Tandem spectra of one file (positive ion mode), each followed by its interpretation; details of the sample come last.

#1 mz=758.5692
60.0815/3.5
86.0969/20.5 C5H12N+
125.0000/16.8 C2H6O4P+
184.0734/100.0 C5H15NO4P+
214.1528/3.4
758.5711/4.1 C42H81NO8P+ (precursor)
Annotation?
Lipid: PC 34:2 (C42H80NO8P, [M+H]+). Elutes at 7.3 min. CE 40.

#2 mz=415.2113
57.0705/3.9
80.9481/4.9
90.9772/8.2
95.0857/4.2 C7H11+
119.0857/100.0 C9H11+
120.0887/3.9
288.9211/5.6
300.9848/4.0
383.1808/5.4
397.3478/10.2
Which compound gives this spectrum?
Ion formula C24H31O6+; adduct and structure open. Confidence 0.96. Elutes at 7.3 min. CE 40.

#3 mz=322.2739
62.0608/100.0 C2H8NO+
62.9824/37.9
67.0549/21.6 C5H7+
81.0706/24.7 C6H9+
93.0703/18.6 C7H9+
95.0860/24.7 C7H11+
214.9681/41.5
214.9944/32.9
291.1945/23.5
322.2742/69.6 C20H36NO2+ (precursor)
What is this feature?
Fragments are those of a N-acylethanolamine. Mass fits NAE 18:3, C20H35NO2, as [M+H]+. Elutes at 7.3 min. CE 40.

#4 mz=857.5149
67.0549/9.3 C5H7+
71.0859/3.5
81.0704/10.4 C6H9+
95.0860/8.5 C7H11+
203.0529/5.7 C6H12NaO6+
265.0079/3.5
283.0189/100.0 C6H13NaO9P+
575.5005/11.6 C35H68NaO4+
597.4828/6.4
857.5140/16.8 C43H79NaO13P+ (precursor)
What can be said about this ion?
Likely formula C43H79O13P ([M+Na]+, ion C43H79NaO13P+). Likely class: Glycerophospholipids. Confidence 0.98. Elutes at 7.3 min. CE 40.

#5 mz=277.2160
67.0550/35.2 C5H7+
79.0548/23.4 C6H7+
81.0705/48.6 C6H9+
93.0703/35.7 C7H9+
95.0861/42.7 C7H11+
107.0859/23.1 C8H11+
109.1015/21.9 C8H13+
121.1014/25.4 C9H13+
261.2213/32.2
277.2163/100.0 C18H29O2+ (precursor)
Best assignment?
Ion formula C18H29O2+; adduct and structure open. Confidence 1.00. Elutes at 7.4 min. CE 40.

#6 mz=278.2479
67.0548/80.4 C5H7+
81.0704/100.0 C6H9+
95.0859/91.9 C7H11+
109.1014/47.6 C8H13+
158.9278/40.2
219.0568/37.3
232.9281/68.3
243.2108/40.2 C18H27+
261.2212/78.3 C18H29O+
278.2477/87.5 C18H32NO+ (precursor)
Annotation?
Ion formula C18H32NO+; adduct and structure open. Confidence 0.96. Elutes at 7.4 min. CE 40.

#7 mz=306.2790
55.0550/5.2 C4H7+
67.0549/5.3 C5H7+
69.0705/4.7 C5H9+
81.0704/4.8 C6H9+
83.0859/1.6 C6H11+
90.9771/1.5
93.0700/1.4 C7H9+
95.0860/3.3 C7H11+
98.0604/8.7 C5H8NO+
306.2783/100.0 C20H36NO+ (precursor)
Which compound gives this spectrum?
Likely formula C20H35NO ([M+H]+, ion C20H36NO+). Confidence 0.73. Elutes at 7.4 min. CE 40.
Possible structures for C20H35NO [M+H]+ (probability): 0.30 2-[(8Z,11Z)-heptadeca-8,11-dienyl]-4,5-dihydro-1,3-oxazole, CCCCCC=CCC=CCCCCCCCC1=NCCO1; 0.70 something else

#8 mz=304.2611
60.0450/5.3 C2H6NO+
67.0549/6.8 C5H7+
81.0708/5.6 C6H9+
90.9771/12.5
91.0548/12.6 C7H7+
95.0860/3.7 C7H11+
215.9963/10.2
216.0372/4.1
300.9664/5.4
304.2625/100.0 C18H35NNaO+ (precursor)
What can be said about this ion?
Ion formula C18H35NNaO+; adduct and structure open. Likely class: Fatty Acyls. Another ion of the same compound would help confirm this. Confidence 0.97. Elutes at 7.4 min. CE 40.

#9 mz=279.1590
57.0707/20.5 C4H9+
67.0549/22.0 C5H7+
80.9484/15.8
81.0705/29.7 C6H9+
95.0860/26.9 C7H11+
149.0234/100.0 C8H5O3+
158.9278/19.4
201.0464/17.7
219.0571/21.9
232.9282/30.2
What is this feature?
Ion formula C16H23O4+; adduct and structure open. Confidence 1.00. Elutes at 7.4 min. CE 40.

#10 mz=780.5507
57.0707/14.5 C4H9+
67.0549/20.2 C5H7+
81.0704/20.8 C6H9+
86.0969/72.9 C5H12N+
95.0859/21.9 C7H11+
146.9817/100.0 C2H5NaO4P+
184.0732/34.0
597.4849/54.2
721.4775/50.0 C39H71NaO8P+
780.5523/61.9 C42H80NNaO8P+ (precursor)
Best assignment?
Ion formula C42H80NNaO8P+; adduct and structure open. Likely class: Glycerophospholipids. Confidence 0.96. Elutes at 7.4 min. CE 40.

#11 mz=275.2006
79.0548/7.7 C6H7+
81.0705/11.1 C6H9+
91.0548/13.9 C7H7+
93.0701/7.2 C7H9+
105.0702/25.6 C8H9+
119.0857/15.6 C9H11+
131.0858/7.1 C10H11+
133.1013/17.9 C10H13+
147.1171/12.7 C11H15+
275.2001/100.0 C18H27O2+ (precursor)
Best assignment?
Ion formula C18H27O2+; adduct and structure open. Likely class: Fatty Acyls. Confidence 1.00. Elutes at 7.5 min. CE 40.

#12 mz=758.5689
60.0815/3.7
86.0968/21.2 C5H12N+
124.9998/16.7 C2H6O4P+
184.0731/100.0 C5H15NO4P+
758.5677/3.2 C42H81NO8P+ (precursor)
Best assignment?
PC 34:2, C42H80NO8P, [M+H]+; phosphatidylcholine by its class-specific fragments. Elutes at 7.5 min. CE 40.

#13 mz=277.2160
67.0549/13.5 C5H7+
79.0548/34.8 C6H7+
81.0704/17.8 C6H9+
93.0703/52.8 C7H9+
95.0860/15.9 C7H11+
107.0859/30.4 C8H11+
121.1013/30.8 C9H13+
135.1168/31.7 C10H15+
149.1325/14.1 C11H17+
277.2162/100.0 C18H29O2+ (precursor)
Identity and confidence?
Ion formula C18H29O2+; adduct and structure open. Confidence 1.00. Elutes at 7.6 min. CE 40.

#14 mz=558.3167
67.0548/4.7 C5H7+
86.0970/24.1 C5H12N+
90.9767/6.0
104.1073/100.0 C5H14NO+
146.9822/17.1 C2H5NaO4P+
176.9933/4.6 C3H7NaO5P+
300.9622/9.0
375.2533/17.2 C23H35O4+
499.2430/84.3 C23H41NaO8P+
558.3177/47.3 C26H50NNaO8P+ (precursor)
Which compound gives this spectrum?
Likely formula C26H50NO8P ([M+Na]+, ion C26H50NNaO8P+). Likely class: Glycerophospholipids. Confidence 0.96. Elutes at 7.6 min. CE 40.

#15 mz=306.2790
55.0550/4.4 C4H7+
67.0549/5.3 C5H7+
69.0705/4.8 C5H9+
81.0704/5.3 C6H9+
83.0860/1.8 C6H11+
95.0859/4.0 C7H11+
98.0605/8.5 C5H8NO+
109.1016/1.8 C8H13+
215.8845/4.0
306.2787/100.0 C20H36NO+ (precursor)
What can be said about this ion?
Likely formula C20H35NO ([M+H]+, ion C20H36NO+). Confidence 0.71. Elutes at 7.6 min. CE 40.
Possible structures for C20H35NO [M+H]+ (probability): 0.30 2-[(8Z,11Z)-heptadeca-8,11-dienyl]-4,5-dihydro-1,3-oxazole, CCCCCC=CCC=CCCCCCCCC1=NCCO1; 0.70 something else

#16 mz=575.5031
55.0550/9.8 C4H7+
57.0707/22.4 C4H9+
67.0549/33.0 C5H7+
69.0705/9.6 C5H9+
71.0862/14.0 C5H11+
81.0704/34.5 C6H9+
83.0862/8.5 C6H11+
95.0860/30.5 C7H11+
109.1015/12.6 C8H13+
575.5028/100.0 C37H67O4+ (precursor)
Identity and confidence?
Likely formula C37H68O5 ([M+H-H2O]+, ion C37H67O4+). Likely class: Glycerolipids. Confidence 0.94. Elutes at 7.7 min. CE 40.

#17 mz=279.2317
67.0549/81.8 C5H7+
81.0704/100.0 C6H9+
95.0859/90.9 C7H11+
109.1015/50.6 C8H13+
149.0233/98.0
158.9277/30.5
219.0568/30.6
232.9282/47.5
262.2247/47.7
279.2314/86.7 C18H31O2+ (precursor)
Which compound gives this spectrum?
Ion formula C18H31O2+; adduct and structure open. Likely class: Fatty Acyls. Possibly formed in the source. Confidence 1.00. Elutes at 7.7 min. CE 40.

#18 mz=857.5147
67.0548/8.3 C5H7+
81.0704/8.5 C6H9+
95.0859/8.3 C7H11+
109.1010/3.2
203.0525/5.5 C6H12NaO6+
283.0187/100.0 C6H13NaO9P+
575.5034/11.4
597.4843/7.4
857.5164/13.6 C43H79NaO13P+ (precursor)
What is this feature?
Likely formula C43H79O13P ([M+Na]+, ion C43H79NaO13P+). Likely class: Glycerophospholipids. Confidence 0.98. Elutes at 7.7 min. CE 40.

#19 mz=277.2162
67.0549/70.3 C5H7+
81.0704/100.0 C6H9+
93.0703/55.1 C7H9+
95.0859/90.0 C7H11+
107.0858/40.6 C8H11+
109.1014/48.8 C8H13+
135.1167/34.7 C10H15+
243.2107/41.5
261.2212/91.3
277.2155/71.0 C18H29O2+ (precursor)
What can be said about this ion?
Ion formula C18H29O2+; adduct and structure open. Likely class: Fatty Acyls. Possibly formed in the source. Confidence 1.00. Elutes at 7.7 min. CE 40.

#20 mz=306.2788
55.0550/5.2 C4H7+
67.0549/5.3 C5H7+
69.0706/4.2 C5H9+
79.0547/1.7 C6H7+
81.0704/5.3 C6H9+
93.0701/1.7 C7H9+
95.0858/4.0 C7H11+
98.0604/10.0 C5H8NO+
109.0652/2.2 C7H9O+
306.2787/100.0 C20H36NO+ (precursor)
Best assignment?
Likely formula C20H35NO ([M+H]+, ion C20H36NO+). Confidence 0.72. Elutes at 7.8 min. CE 40.
Possible structures for C20H35NO [M+H]+ (probability): 0.30 2-[(8Z,11Z)-heptadeca-8,11-dienyl]-4,5-dihydro-1,3-oxazole, CCCCCC=CCC=CCCCCCCCC1=NCCO1; 0.70 something else

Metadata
Source: Triticum aestivum
Mass spectrometer: Thermo Q Exactive HF-X Orbitrap
Material: grain
Strain: Zhoumai 22
Method: positive polarity, C18
Extract: 80% methanol
Sample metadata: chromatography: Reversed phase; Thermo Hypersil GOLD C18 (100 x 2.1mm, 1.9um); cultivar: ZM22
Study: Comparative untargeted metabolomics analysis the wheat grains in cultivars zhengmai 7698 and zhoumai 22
